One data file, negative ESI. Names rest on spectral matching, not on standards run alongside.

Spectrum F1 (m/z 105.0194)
{"peak_list": [[59.014, 17, "C2H3O2-"], [72.993, 67, "C2HO3-"], [75.009, 20, "C2H3O3-"], [105.019, 100, "C3H5O4- (precursor)"]]}
Result: The ion is C3H5O4-. (p = 1.00). CE 27.5.

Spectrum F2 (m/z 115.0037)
{"peak_list": [[71.014, 100, "C3H3O2-"], [115.004, 13, "C4H3O4- (precursor)"]]}
Result: Likely formula C4H4O4 ([M-H]-, ion C4H3O4-). (p = 0.99). CE 27.5.
Chance of each structure for C4H4O4 [M-H]-: Fumaric acid, O=C(O)C=CC(=O)O: 0.36; 5-hydroxyoxolane-2,3-dione, O=C1CC(O)OC1=O: 0.07; 3,4-dioxobutanoic acid, O=CC(=O)CC(=O)O: 0.06; other: 0.51

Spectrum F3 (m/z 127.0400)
{"peak_list": [[67.019, 100, "C4H3O-"], [112.017, 4], [127.040, 17, "C6H7O3- (precursor)"]]}
Result: The ion is C6H7O3-. (p = 1.00). CE 27.5.

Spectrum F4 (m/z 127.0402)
{"peak_list": [[67.019, 100, "C4H3O-"], [127.040, 18, "C6H7O3- (precursor)"]]}
Result: The ion is C6H7O3-. (p = 1.00). CE 27.5.

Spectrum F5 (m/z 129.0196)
{"peak_list": [[55.019, 18, "C3H3O-"], [57.034, 60, "C3H5O-"], [67.019, 100, "C4H3O-"], [68.998, 13, "C3HO2-"], [69.044, 5], [71.014, 38, "C3H3O2-"], [73.029, 9, "C3H5O2-"], [83.014, 9, "C4H3O2-"], [85.030, 48, "C4H5O2-"], [88.040, 14], [101.025, 14, "C4H5O3-"], [129.020, 36, "C5H5O4- (precursor)"]]}
Result: The ion is C5H5O4-. (p = 1.00). CE 27.5.

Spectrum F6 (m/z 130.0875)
{"peak_list": [[71.014, 1, "C3H3O2-"], [73.029, 3, "C3H5O2-"], [77.038, 1], [85.030, 1, "C4H5O2-"], [87.045, 2, "C4H7O2-"], [130.087, 100, "C6H12NO2- (precursor)"]]}
Result: Likely formula C6H13NO2 ([M-H]-, ion C6H12NO2-). (p = 0.95). CE 27.5.

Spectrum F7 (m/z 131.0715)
{"peak_list": [[69.035, 11, "C4H5O-"], [70.058, 4], [71.014, 4, "C3H3O2-"], [73.029, 9, "C3H5O2-"], [85.030, 6, "C4H5O2-"], [85.066, 100, "C5H9O-"], [86.069, 3], [87.045, 5, "C4H7O2-"], [131.072, 63, "C6H11O3- (precursor)"]]}
Result: The ion is C6H11O3-. Likely class: Fatty Acyls. (p = 1.00). CE 27.5.

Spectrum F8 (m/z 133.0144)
{"peak_list": [[71.014, 60, "C3H3O2-"], [72.993, 16, "C2HO3-"], [89.025, 5, "C3H5O3-"], [115.004, 100, "C4H3O4-"], [133.014, 27, "C4H5O5- (precursor)"]]}
Result: Putatively Malic acid (C4H6O5, [M-H]-): O=C(O)CC(O)C(=O)O. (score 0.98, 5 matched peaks). CE 27.5.

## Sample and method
Study organism: Gardenia jasminoides
Mass spectrometer: Q Exactive
Study: Reference metabolome of Gardenia jasminoides, several tissues, redundant spectra removed
